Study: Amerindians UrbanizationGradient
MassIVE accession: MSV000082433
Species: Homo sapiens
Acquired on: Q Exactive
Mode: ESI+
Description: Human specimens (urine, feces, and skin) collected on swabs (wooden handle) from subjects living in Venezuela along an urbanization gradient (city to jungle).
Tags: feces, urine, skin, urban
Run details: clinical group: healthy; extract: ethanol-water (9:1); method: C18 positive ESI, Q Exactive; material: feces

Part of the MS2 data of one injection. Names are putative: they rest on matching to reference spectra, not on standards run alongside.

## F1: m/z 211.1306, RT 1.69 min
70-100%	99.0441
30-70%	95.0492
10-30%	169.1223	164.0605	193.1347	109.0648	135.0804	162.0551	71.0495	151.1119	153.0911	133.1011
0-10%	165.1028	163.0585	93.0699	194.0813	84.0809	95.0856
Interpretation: Ion formula C12H19O3+; adduct and structure open. Estimated probability 1.00.
Fragment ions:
71.0495: C4H7O+ (loss of C8H12O2)
93.0699: C7H9+ (loss of C5H10O3)
95.0492: C6H7O+ (loss of C6H12O2)
95.0856: C7H11+ (loss of C5H8O3)
99.0441: C5H7O2+ (loss of C7H12O)
109.0648: C7H9O+ (loss of C5H10O2)
135.0804: C9H11O+ (loss of C3H8O2)
151.1119: C10H15O+ (loss of C2H4O2)
153.0911: C9H13O2+ (loss of C3H6O)
169.1223: C10H17O2+ (loss of C2H2O)

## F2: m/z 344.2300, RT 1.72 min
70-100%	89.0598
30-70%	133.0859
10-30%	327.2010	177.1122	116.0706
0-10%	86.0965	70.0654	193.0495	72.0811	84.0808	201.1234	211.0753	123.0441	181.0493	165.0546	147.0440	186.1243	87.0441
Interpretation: [M+NH4]+ of C14H30O8: heptaethylene glycol, OCCOCCOCCOCCOCCOCCOCCO. Class: Organooxygen compounds. Estimated probability 0.93.
Fragment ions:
89.0598: C4H9O2+ (piece *CCOCCO)
177.1122: C8H17O4+ (piece *CCOCCOCCOCCO)
327.2010: C14H31O8+ (loss of NH3)
Candidates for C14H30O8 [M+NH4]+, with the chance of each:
heptaethylene glycol, OCCOCCOCCOCCOCCOCCOCCO: 93%
not listed: 7%

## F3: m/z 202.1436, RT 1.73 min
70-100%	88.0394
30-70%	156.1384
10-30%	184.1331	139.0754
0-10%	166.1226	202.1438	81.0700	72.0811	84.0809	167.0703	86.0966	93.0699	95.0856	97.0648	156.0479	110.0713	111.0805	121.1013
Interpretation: Likely formula C10H19NO3 ([M+H]+, ion C10H20NO3+). Estimated probability 0.84.
Fragment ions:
72.0811: C4H10N+ (loss of C6H10O3)
81.0700: C6H9+ (loss of C4H11NO3)
84.0809: C5H10N+ (loss of C5H10O3)
86.0966: C5H12N+ (loss of C5H8O3)
88.0394: C3H6NO2+ (loss of C7H14O)
93.0699: C7H9+ (loss of C3H11NO3)
139.0754: C8H11O2+ (loss of C2H9NO)
156.1384: C9H18NO+ (loss of CH2O2)
166.1226: C10H16NO+ (loss of 2 H2O)
184.1331: C10H18NO2+ (loss of H2O)
202.1438: C10H20NO3+ (precursor)

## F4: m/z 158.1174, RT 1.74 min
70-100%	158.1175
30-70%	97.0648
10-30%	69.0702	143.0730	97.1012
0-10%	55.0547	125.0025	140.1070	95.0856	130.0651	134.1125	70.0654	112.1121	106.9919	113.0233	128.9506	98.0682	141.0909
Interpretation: Ion formula C8H16NO2+; adduct and structure open. Estimated probability 1.00.
Fragment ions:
55.0547: C4H7+ (loss of C4H9NO2)
69.0702: C5H9+ (loss of C3H7NO2)
70.0654: C4H8N+ (loss of C4H8O2)
95.0856: C7H11+ (loss of CH5NO2)
97.0648: C6H9O+ (loss of C2H7NO)
97.1012: C7H13+ (loss of CH3NO2)
112.1121: C7H14N+ (loss of CH2O2)
140.1070: C8H14NO+ (loss of H2O)
158.1175: C8H16NO2+ (precursor)

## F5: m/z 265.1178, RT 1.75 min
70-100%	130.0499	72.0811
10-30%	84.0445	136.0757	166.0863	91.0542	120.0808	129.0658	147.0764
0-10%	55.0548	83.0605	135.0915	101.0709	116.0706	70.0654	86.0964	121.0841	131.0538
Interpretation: [M+H]+ of C13H16N2O4. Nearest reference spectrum Phenylacetylglutamine, c1cccc(CC(=O)NC(CCC(N)=O)C(=O)O)c1; the fit is partial, so an isomer is as likely.
Fragment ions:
83.0605: C4H7N2+ (loss of C9H10O4)
84.0445: C4H6NO+ (loss of C9H11NO3)
91.0542: C7H7+ (loss of C6H10N2O4)
101.0709: C4H9N2O+ (loss of C9H8O3)
129.0658: C5H9N2O2+ (loss of C8H8O2)
130.0499: C5H8NO3+ (loss of C8H9NO)
136.0757: C8H10NO+ (loss of C5H7NO3)
147.0764: C5H11N2O3+ (loss of C8H6O)

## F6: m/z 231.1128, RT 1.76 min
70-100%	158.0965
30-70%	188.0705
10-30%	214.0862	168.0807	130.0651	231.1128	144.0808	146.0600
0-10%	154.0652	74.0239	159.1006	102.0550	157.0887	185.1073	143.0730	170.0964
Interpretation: Neutral formula C13H14N2O2 ([M+H]+); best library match Tetrahydroharman-3-carboxylic acid, SMILES CC1NC(C(=O)O)Cc2c1[nH]c1ccccc21. Isomers are not excluded.
Fragment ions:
74.0239: C2H4NO2+ (loss of C11H11N)
102.0550: C4H8NO2+ (loss of C9H7N)
130.0651: C9H8N+ indolylmethyl (quinolinium)
144.0808: C10H10N+ (loss of C3H5NO2)
146.0600: C9H8NO+ (loss of C4H7NO)
154.0652: C11H8N+ (loss of C2H7NO2)
158.0965: C11H12N+ (loss of C2H3NO2)
168.0807: C12H10N+ (loss of CH5NO2)
170.0964: C12H12N+ (loss of CH3NO2)
185.1073: C12H13N2+ (loss of CH2O2)
188.0705: C11H10NO2+ (loss of C2H5N)
214.0862: C13H12NO2+ (loss of NH3)
231.1128: C13H15N2O2+ (precursor)

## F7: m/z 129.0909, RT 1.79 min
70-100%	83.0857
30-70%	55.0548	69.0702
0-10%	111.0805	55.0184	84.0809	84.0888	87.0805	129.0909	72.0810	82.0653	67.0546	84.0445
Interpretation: Likely formula C7H12O2 ([M+H]+, ion C7H13O2+). Class: Lactones. Estimated probability 0.94.
Fragment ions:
55.0184: C3H3O+ (loss of C4H10O)
55.0548: C4H7+ (loss of C3H6O2)
69.0702: C5H9+ (loss of C2H4O2)
83.0857: C6H11+ (loss of CH2O2)
111.0805: C7H11O+ (loss of H2O)
129.0909: C7H13O2+ (precursor)
Candidates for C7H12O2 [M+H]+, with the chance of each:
CCC1CCCC(=O)O1: 4%
4-butan-2-yloxetan-2-one, CCC(C)C1CC(=O)O1: 4%
CC1CCC(=O)OC1C: 4%
not listed: 88%

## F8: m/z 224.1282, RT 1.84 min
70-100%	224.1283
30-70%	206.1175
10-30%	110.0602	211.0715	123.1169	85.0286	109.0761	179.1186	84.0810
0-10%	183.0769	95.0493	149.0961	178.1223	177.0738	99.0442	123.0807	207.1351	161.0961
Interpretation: Ion formula C12H18NO3+; adduct and structure open. Estimated probability 0.96.
Fragment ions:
84.0810: C5H10N+ (loss of C7H8O3)
85.0286: C4H5O2+ (loss of C8H13NO)
95.0493: C6H7O+ (loss of C6H11NO2)
99.0442: C5H7O2+ (loss of C7H11NO)
110.0602: C6H8NO+ (loss of C6H10O2)
123.0807: C8H11O+ (loss of C4H7NO2)
123.1169: C9H15+ (loss of C3H3NO3)
149.0961: C10H13O+ (loss of C2H5NO2)
161.0961: C11H13O+ (loss of CH5NO2)
178.1223: C11H16NO+ (loss of CH2O2)
206.1175: C12H16NO2+ (loss of H2O)
224.1283: C12H18NO3+ (precursor)

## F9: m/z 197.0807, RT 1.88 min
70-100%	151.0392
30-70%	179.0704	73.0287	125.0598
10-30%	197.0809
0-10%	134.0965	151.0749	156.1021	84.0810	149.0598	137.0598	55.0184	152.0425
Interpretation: Ion formula C10H13O4+; adduct and structure open. Class: Organooxygen compounds. Estimated probability 1.00.
Fragment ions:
73.0287: C3H5O2+ (loss of C7H8O2)
125.0598: C7H9O2+ (loss of C3H4O2)
151.0392: C8H7O3+ (loss of C2H6O)
151.0749: C9H11O2+ (loss of CH2O2)
179.0704: C10H11O3+ (loss of H2O)
197.0809: C10H13O4+ (precursor)

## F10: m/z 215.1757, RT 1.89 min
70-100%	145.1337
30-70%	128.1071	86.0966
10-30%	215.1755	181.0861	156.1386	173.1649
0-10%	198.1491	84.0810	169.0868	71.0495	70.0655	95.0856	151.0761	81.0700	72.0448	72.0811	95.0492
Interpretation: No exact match. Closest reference: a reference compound, CCC(=O)NCCCCCNC(C)=O ([M+H]+ 201.1598), shifted by +14.0157 (+CH2). Ion C11H23N2O2+, neutral C11H22N2O2. Reads as one more CH2 (methylated form or homolog). The scaffold is a hypothesis.
Fragment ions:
70.0655: C4H8N+ (loss of C7H15NO2)
71.0495: C4H7O+ (loss of C7H16N2O)
72.0448: C3H6NO+ (loss of C8H17NO)
72.0811: C4H10N+ (loss of C7H13NO2)
84.0810: C5H10N+ (loss of C6H13NO2)
86.0966: C5H12N+ (loss of C6H11NO2)
95.0492: C6H7O+ (loss of C5H16N2O)
128.1071: C7H14NO+ (loss of C4H9NO)
145.1337: C7H17N2O+ (loss of C4H6O)
156.1386: C9H18NO+ (loss of C2H5NO)
173.1649: C9H21N2O+ (loss of C2H2O)
198.1491: C11H20NO2+ (loss of NH3)
215.1755: C11H23N2O2+ (precursor)

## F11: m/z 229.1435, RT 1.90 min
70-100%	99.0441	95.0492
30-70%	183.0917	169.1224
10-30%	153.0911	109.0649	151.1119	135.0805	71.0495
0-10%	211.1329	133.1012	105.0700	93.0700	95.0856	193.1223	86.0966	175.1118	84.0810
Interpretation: Likely formula C12H20O4 ([M+H]+, ion C12H21O4+). Estimated probability 0.94.
Fragment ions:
71.0495: C4H7O+ (loss of C8H14O3)
93.0700: C7H9+ (loss of C5H12O4)
95.0492: C6H7O+ (loss of C6H14O3)
95.0856: C7H11+ (loss of C5H10O4)
99.0441: C5H7O2+ (loss of C7H14O2)
105.0700: C8H9+ (loss of C4H12O4)
109.0649: C7H9O+ (loss of C5H12O3)
135.0805: C9H11O+ (loss of C3H10O3)
151.1119: C10H15O+ (loss of C2H6O3)
153.0911: C9H13O2+ (loss of C3H8O2)
169.1224: C10H17O2+ (loss of C2H4O2)
175.1118: C12H15O+ (loss of 3 H2O)
193.1223: C12H17O2+ (loss of 2 H2O)
211.1329: C12H19O3+ (loss of H2O)

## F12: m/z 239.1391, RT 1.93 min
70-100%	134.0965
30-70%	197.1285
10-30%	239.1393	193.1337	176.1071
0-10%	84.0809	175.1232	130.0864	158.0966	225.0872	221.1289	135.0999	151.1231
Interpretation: Likely formula C12H18N2O3 ([M+H]+, ion C12H19N2O3+). Class: Carboxylic acids and derivatives. Estimated probability 1.00.
Fragment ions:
84.0809: C5H10N+ (loss of C7H9NO3)
130.0864: C6H12NO2+ (loss of C6H7NO)
134.0965: C9H12N+ (loss of C3H7NO3)
158.0966: C11H12N+ (loss of CH7NO3)
175.1232: C11H15N2+ (loss of CH2O2 + H2O)
176.1071: C11H14NO+ (loss of CH5NO2)
193.1337: C11H17N2O+ (loss of CH2O2)
197.1285: C10H17N2O2+ (loss of C2H2O)
239.1393: C12H19N2O3+ (precursor)
Candidates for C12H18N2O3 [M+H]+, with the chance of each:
CC(=O)NC(CCCCn1cccc1)C(=O)O (in silico): 13%
CC(=O)c1cccn1CCCCC(N)C(=O)O (in silico): 6%
not listed: 81%

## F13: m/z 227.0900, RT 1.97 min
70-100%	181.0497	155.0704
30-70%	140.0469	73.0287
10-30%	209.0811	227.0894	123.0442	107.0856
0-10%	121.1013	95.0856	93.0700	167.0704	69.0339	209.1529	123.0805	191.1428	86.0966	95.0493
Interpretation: Likely formula C11H14O5 ([M+H]+, ion C11H15O5+). Estimated probability 0.96.
Fragment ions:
69.0339: C4H5O+ (loss of C7H10O4)
73.0287: C3H5O2+ (loss of C8H10O3)
93.0700: C7H9+ (loss of C4H6O5)
95.0493: C6H7O+ (loss of C5H8O4)
95.0856: C7H11+ (loss of C4H4O5)
107.0856: C8H11+ (loss of C3H4O5)
123.0442: C7H7O2+ (loss of C4H8O3)
123.0805: C8H11O+ (loss of C3H4O4)
140.0469: C7H8O3+•
155.0704: C8H11O3+ (loss of C3H4O2)
167.0704: C9H11O3+ (loss of C2H4O2)
181.0497: C9H9O4+ (loss of C2H6O)
209.0811: C11H13O4+ (loss of H2O)
227.0894: C11H15O5+ (precursor)
Candidates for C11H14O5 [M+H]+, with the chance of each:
COc1cc(C(=O)CCO)cc(OC)c1O: 44%
COc1cc(C(=O)CCO)cc(CO)c1O: 3%
not listed: 53%

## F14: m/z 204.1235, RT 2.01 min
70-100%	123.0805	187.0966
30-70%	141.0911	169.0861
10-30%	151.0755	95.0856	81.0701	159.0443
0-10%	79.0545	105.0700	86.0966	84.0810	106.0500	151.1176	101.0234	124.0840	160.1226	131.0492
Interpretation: Ion formula C9H18NO4+; adduct and structure open. Estimated probability 1.00.
Fragment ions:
79.0545: C6H7+ (loss of C3H11NO4)
81.0701: C6H9+ (loss of C3H9NO4)
95.0856: C7H11+ (loss of C2H7NO4)
105.0700: C8H9+ (loss of CH9NO4)
123.0805: C8H11O+ (loss of CH7NO3)
141.0911: C8H13O2+ (loss of CH5NO2)
151.0755: C9H11O2+ (loss of 2 H2O + NH3)
169.0861: C9H13O3+ (loss of H2O + NH3)
187.0966: C9H15O4+ (loss of NH3)

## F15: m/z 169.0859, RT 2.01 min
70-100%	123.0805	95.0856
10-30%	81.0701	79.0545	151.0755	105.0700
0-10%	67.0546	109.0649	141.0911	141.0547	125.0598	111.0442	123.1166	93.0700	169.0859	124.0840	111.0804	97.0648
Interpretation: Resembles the [M+H]+ spectrum of Terrein (CCCC1CC(=O)C(=O)C1=O, m/z 155.0703); the precursor differs by +CH2. That gives C9H12O3 ([M+H]+). Likely change: one more CH2 (methylated form or homolog). The formula is firmer than the structure. Co-elutes with F14, which gives this ion as a fragment: possibly formed in the source.
Fragment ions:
67.0546: C5H7+ (loss of C4H6O3)
79.0545: C6H7+ (loss of C3H6O3)
81.0701: C6H9+ (loss of C3H4O3)
93.0700: C7H9+ (loss of C2H4O3)
95.0856: C7H11+ (loss of C2H2O3)
97.0648: C6H9O+ (loss of C3H4O2)
105.0700: C8H9+ (loss of CH2O2 + H2O)
109.0649: C7H9O+ (loss of C2H4O2)
111.0442: C6H7O2+ (loss of C3H6O)
111.0804: C7H11O+ (loss of C2H2O2)
123.0805: C8H11O+ (loss of CH2O2)
125.0598: C7H9O2+ (loss of C2H4O)
141.0911: C8H13O2+ (loss of CO)
151.0755: C9H11O2+ (loss of H2O)
169.0859: C9H13O3+ (precursor)

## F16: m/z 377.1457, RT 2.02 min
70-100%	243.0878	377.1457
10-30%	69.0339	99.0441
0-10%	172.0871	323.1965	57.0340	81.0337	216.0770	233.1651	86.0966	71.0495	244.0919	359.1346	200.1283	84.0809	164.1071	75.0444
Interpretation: Neutral formula C17H20N4O6 ([M+H]+); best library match Riboflavin, SMILES Cc1cc2nc3c(O)nc(=O)nc-3n(CC(O)C(O)C(O)CO)c2cc1C. Isomers are not excluded.
Fragment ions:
57.0340: C3H5O+
69.0339: C4H5O+
71.0495: C4H7O+
75.0444: C3H7O2+
81.0337: C5H5O+
99.0441: C5H7O2+
172.0871: C10H10N3+
216.0770: C11H10N3O2+ (loss of C6H11NO4)
359.1346: C17H19N4O5+ (loss of H2O)
377.1457: C17H21N4O6+ (precursor)

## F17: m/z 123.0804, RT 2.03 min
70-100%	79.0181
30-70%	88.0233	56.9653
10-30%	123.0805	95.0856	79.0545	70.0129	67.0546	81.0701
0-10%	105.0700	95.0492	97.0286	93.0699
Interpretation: Likely formula C8H10O ([M+H]+, ion C8H11O+). Estimated probability 0.97.
Fragment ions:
67.0546: C5H7+ (loss of C3H4O)
79.0181: C5H3O+ (loss of C3H8)
79.0545: C6H7+ (loss of C2H4O)
81.0701: C6H9+ (loss of C2H2O)
95.0492: C6H7O+ (loss of C2H4)
95.0856: C7H11+ (loss of CO)
105.0700: C8H9+ (loss of H2O)
123.0805: C8H11O+ (precursor)

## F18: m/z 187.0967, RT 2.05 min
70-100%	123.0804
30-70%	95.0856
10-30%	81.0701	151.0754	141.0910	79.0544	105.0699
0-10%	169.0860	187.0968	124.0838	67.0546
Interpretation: Ion formula C9H15O4+; adduct and structure open. Estimated probability 1.00.
Fragment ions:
79.0544: C6H7+ (loss of C3H8O4)
81.0701: C6H9+ (loss of C3H6O4)
95.0856: C7H11+ (loss of C2H4O4)
105.0699: C8H9+ (loss of CH6O4)
123.0804: C8H11O+ (loss of CH2O2 + H2O)
141.0910: C8H13O2+ (loss of CH2O2)
151.0754: C9H11O2+ (loss of 2 H2O)
169.0860: C9H13O3+ (loss of H2O)
187.0968: C9H15O4+ (precursor)

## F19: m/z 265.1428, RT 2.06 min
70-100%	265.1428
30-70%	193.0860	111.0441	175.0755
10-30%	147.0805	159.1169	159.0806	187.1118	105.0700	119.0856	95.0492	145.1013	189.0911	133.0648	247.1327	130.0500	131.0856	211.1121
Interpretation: Level 4: C15H21O4+.
Fragment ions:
95.0492: C6H7O+ (loss of C9H14O3)
105.0700: C8H9+ (loss of C7H12O4)
111.0441: C6H7O2+ (loss of C9H14O2)
119.0856: C9H11+ (loss of C6H10O4)
131.0856: C10H11+ (loss of C5H10O4)
133.0648: C9H9O+ (loss of C6H12O3)
145.1013: C11H13+ (loss of C4H8O4)
147.0805: C10H11O+ (loss of C5H10O3)
159.0806: C11H11O+ (loss of C4H10O3)
159.1169: C12H15+ (loss of C3H6O4)
175.0755: C11H11O2+ (loss of C4H10O2)
187.1118: C13H15O+ (loss of C2H6O3)
189.0911: C12H13O2+ (loss of C3H8O2)
193.0860: C11H13O3+ (loss of C4H8O)
211.1121: C15H15O+ (loss of 3 H2O)
247.1327: C15H19O3+ (loss of H2O)
265.1428: C15H21O4+ (precursor)

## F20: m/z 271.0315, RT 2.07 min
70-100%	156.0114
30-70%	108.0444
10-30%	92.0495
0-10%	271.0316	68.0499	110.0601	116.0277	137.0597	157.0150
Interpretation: Putatively sulfamethizole (C9H10N4O2S2, [M+H]+): Cc1nnc(NS(=O)(=O)c2ccc(N)cc2)s1.
Fragment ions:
92.0495: C6H6N+ (piece *c1ccc(N)cc1)
108.0444: C6H6NO+ (loss of C3H5N3OS2)
110.0601: C6H8NO+ (loss of C3H3N3OS2)
116.0277: C3H6N3S+ (loss of C6H5NO2S)
156.0114: C6H6NO2S+ (piece *S(=O)(=O)c1ccc(N)cc1)
271.0316: C9H11N4O2S2+ (precursor)

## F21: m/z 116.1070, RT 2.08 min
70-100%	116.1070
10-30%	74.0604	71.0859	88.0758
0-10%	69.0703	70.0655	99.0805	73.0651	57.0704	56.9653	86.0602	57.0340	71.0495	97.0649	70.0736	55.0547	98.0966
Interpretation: Ion formula C6H14NO+; adduct and structure open. Estimated probability 1.00.
Fragment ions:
57.0340: C3H5O+ (loss of C3H9N)
57.0704: C4H9+ (loss of C2H5NO)
69.0703: C5H9+ (loss of CH5NO)
70.0655: C4H8N+ (loss of C2H6O)
71.0495: C4H7O+ (loss of C2H7N)
71.0859: C5H11+ (loss of CH3NO)
73.0651: C4H9O+ (loss of C2H5N)
74.0604: C3H8NO+ (loss of C3H6)
86.0602: C4H8NO+ (loss of C2H6)
88.0758: C4H10NO+ (loss of C2H4)
99.0805: C6H11O+ (loss of NH3)
116.1070: C6H14NO+ (precursor)

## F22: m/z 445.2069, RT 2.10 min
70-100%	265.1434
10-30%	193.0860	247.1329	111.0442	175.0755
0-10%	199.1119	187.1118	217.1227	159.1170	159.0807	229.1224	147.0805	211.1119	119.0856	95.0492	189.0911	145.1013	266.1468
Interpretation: [M+H]+ of C21H32O10; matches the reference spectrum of C(C(=O)O)=C(C)C=CC1(O)C2(C)COC1(C)CC(OC1OC(CO)C(O)C(O)C1O)C2. A positional isomer or stereoisomer could give the same spectrum.
Fragment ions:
95.0492: C6H7O+
111.0442: C6H7O2+
119.0856: C9H11+
145.1013: C11H13+
147.0805: C10H11O+
159.0807: C11H11O+
159.1170: C12H15+
175.0755: C11H11O2+
187.1118: C13H15O+
189.0911: C12H13O2+
193.0860: C11H13O3+
199.1119: C14H15O+
211.1119: C15H15O+
217.1227: C14H17O2+
229.1224: C15H17O2+
247.1329: C15H19O3+ (loss of C6H14O7)
265.1434: C15H21O4+ (loss of C6H12O6)

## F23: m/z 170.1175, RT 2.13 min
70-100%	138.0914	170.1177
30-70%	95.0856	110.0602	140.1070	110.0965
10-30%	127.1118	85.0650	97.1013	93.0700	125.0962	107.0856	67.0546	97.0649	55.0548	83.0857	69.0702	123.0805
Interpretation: Ion formula C9H16NO2+; adduct and structure open. Estimated probability 1.00.
Fragment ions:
55.0548: C4H7+ (loss of C5H9NO2)
67.0546: C5H7+ (loss of C4H9NO2)
69.0702: C5H9+ (loss of C4H7NO2)
83.0857: C6H11+ (loss of C3H5NO2)
85.0650: C5H9O+ (loss of C4H7NO)
93.0700: C7H9+ (loss of C2H7NO2)
95.0856: C7H11+ (loss of C2H5NO2)
97.0649: C6H9O+ (loss of C3H7NO)
97.1013: C7H13+ (loss of C2H3NO2)
107.0856: C8H11+ (loss of CH5NO2)
110.0602: C6H8NO+ (loss of C3H8O)
110.0965: C7H12N+ (loss of C2H4O2)
123.0805: C8H11O+ (loss of CH5NO)
125.0962: C8H13O+ (loss of CH3NO)
127.1118: C8H15O+ (loss of HNCO)
138.0914: C8H12NO+ (loss of CH4O)
140.1070: C8H14NO+ (loss of CH2O)
170.1177: C9H16NO2+ (precursor)

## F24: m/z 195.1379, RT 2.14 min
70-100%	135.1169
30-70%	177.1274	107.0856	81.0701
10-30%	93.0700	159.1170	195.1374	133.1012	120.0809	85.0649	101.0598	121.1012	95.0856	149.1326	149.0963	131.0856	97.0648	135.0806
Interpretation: The ion is best explained as C12H19O2+.
Fragment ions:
81.0701: C6H9+ (loss of C6H10O2)
85.0649: C5H9O+ (loss of C7H10O)
93.0700: C7H9+ (loss of C5H10O2)
95.0856: C7H11+ (loss of C5H8O2)
97.0648: C6H9O+ (loss of C6H10O)
101.0598: C5H9O2+ (loss of C7H10)
107.0856: C8H11+ (loss of C4H8O2)
131.0856: C10H11+ (loss of C2H8O2)
135.0806: C9H11O+ (loss of C3H8O)
149.0963: C10H13O+ (loss of C2H6O)
149.1326: C11H17+ (loss of CH2O2)
159.1170: C12H15+ (loss of 2 H2O)
177.1274: C12H17O+ (loss of H2O)
195.1374: C12H19O2+ (precursor)

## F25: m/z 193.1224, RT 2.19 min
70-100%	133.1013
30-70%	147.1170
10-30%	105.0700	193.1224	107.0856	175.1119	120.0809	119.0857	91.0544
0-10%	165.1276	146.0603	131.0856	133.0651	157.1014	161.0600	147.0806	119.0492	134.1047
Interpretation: Precursor ion composition C12H17O2+; no structure assigned.
Fragment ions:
91.0544: C7H7+ (loss of C5H10O2)
105.0700: C8H9+ (loss of C4H8O2)
107.0856: C8H11+ (loss of C4H6O2)
119.0492: C8H7O+ (loss of C4H10O)
119.0857: C9H11+ (loss of C3H6O2)
131.0856: C10H11+ (loss of C2H6O2)
133.0651: C9H9O+ (loss of C3H8O)
147.0806: C10H11O+ (loss of C2H6O)
147.1170: C11H15+ (loss of CH2O2)
157.1014: C12H13+ (loss of 2 H2O)
165.1276: C11H17O+ (loss of CO)
175.1119: C12H15O+ (loss of H2O)
193.1224: C12H17O2+ (precursor)

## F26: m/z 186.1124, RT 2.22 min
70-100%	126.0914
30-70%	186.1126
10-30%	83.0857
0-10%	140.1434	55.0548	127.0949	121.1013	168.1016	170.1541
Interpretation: Ion formula C9H16NO3+; adduct and structure open. Estimated probability 0.99.
Fragment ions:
55.0548: C4H7+ (loss of C5H9NO3)
83.0857: C6H11+ (loss of C3H5NO3)
126.0914: C7H12NO+ (loss of C2H4O2)
186.1126: C9H16NO3+ (precursor)

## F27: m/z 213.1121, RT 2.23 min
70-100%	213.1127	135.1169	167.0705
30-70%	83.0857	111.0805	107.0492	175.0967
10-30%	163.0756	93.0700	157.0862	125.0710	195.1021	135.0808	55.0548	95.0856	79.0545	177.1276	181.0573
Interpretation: Ion formula C11H17O4+; adduct and structure open. Estimated probability 1.00.
Fragment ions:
55.0548: C4H7+ (loss of C7H10O4)
79.0545: C6H7+ (loss of C5H10O4)
83.0857: C6H11+ (loss of C5H6O4)
93.0700: C7H9+ (loss of C4H8O4)
95.0856: C7H11+ (loss of C4H6O4)
107.0492: C7H7O+ (loss of C4H10O3)
111.0805: C7H11O+ (loss of C4H6O3)
135.0808: C9H11O+ (loss of C2H6O3)
157.0862: C8H13O3+ (loss of C3H4O)
163.0756: C10H11O2+ (loss of CH6O2)
167.0705: C9H11O3+ (loss of C2H6O)
175.0967: C8H15O4+ (loss of C3H2)
195.1021: C11H15O3+ (loss of H2O)
213.1127: C11H17O4+ (precursor)

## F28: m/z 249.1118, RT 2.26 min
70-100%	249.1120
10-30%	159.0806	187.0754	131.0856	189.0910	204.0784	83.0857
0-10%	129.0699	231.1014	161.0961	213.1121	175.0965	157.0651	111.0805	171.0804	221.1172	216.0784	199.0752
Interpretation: Ion formula C14H17O4+; adduct and structure open. Estimated probability 1.00.
Fragment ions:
83.0857: C6H11+ (loss of C8H6O4)
111.0805: C7H11O+ (loss of C7H6O3)
129.0699: C10H9+ (loss of C4H8O4)
131.0856: C10H11+ (loss of C4H6O4)
157.0651: C11H9O+ (loss of C3H8O3)
159.0806: C11H11O+ (loss of C3H6O3)
161.0961: C11H13O+ (loss of C3H4O3)
171.0804: C12H11O+ (loss of C2H6O3)
187.0754: C12H11O2+ (loss of C2H6O2)
189.0910: C12H13O2+ (loss of C2H4O2)
199.0752: C13H11O2+ (loss of CH6O2)
204.0784: C12H12O3+•
216.0784: C13H12O3+•
221.1172: C13H17O3+ (loss of CO)
231.1014: C14H15O3+ (loss of H2O)
249.1120: C14H17O4+ (precursor)

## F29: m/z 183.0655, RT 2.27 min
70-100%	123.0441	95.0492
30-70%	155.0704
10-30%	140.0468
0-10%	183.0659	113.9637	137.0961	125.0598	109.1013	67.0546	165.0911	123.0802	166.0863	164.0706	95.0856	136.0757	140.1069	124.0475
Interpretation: Likely formula C9H10O4 ([M+H]+, ion C9H11O4+). Estimated probability 0.96.
Fragment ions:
95.0492: C6H7O+ (loss of C3H4O3)
123.0441: C7H7O2+ (loss of C2H4O2)
125.0598: C7H9O2+ (loss of C2H2O2)
140.0468: C7H8O3+•
155.0704: C8H11O3+ (loss of CO)
183.0659: C9H11O4+ (precursor)
Candidates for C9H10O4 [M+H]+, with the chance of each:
Syringaldehyde, COc1cc(C=O)cc(OC)c1O: 29%
5-hydroxy-2,4-dimethoxybenzaldehyde, COc1cc(OC)c(C=O)cc1O: 3%
4-hydroxy-2,5-dimethoxybenzaldehyde, COc1cc(C=O)c(OC)cc1O: 3%
not listed: 65%
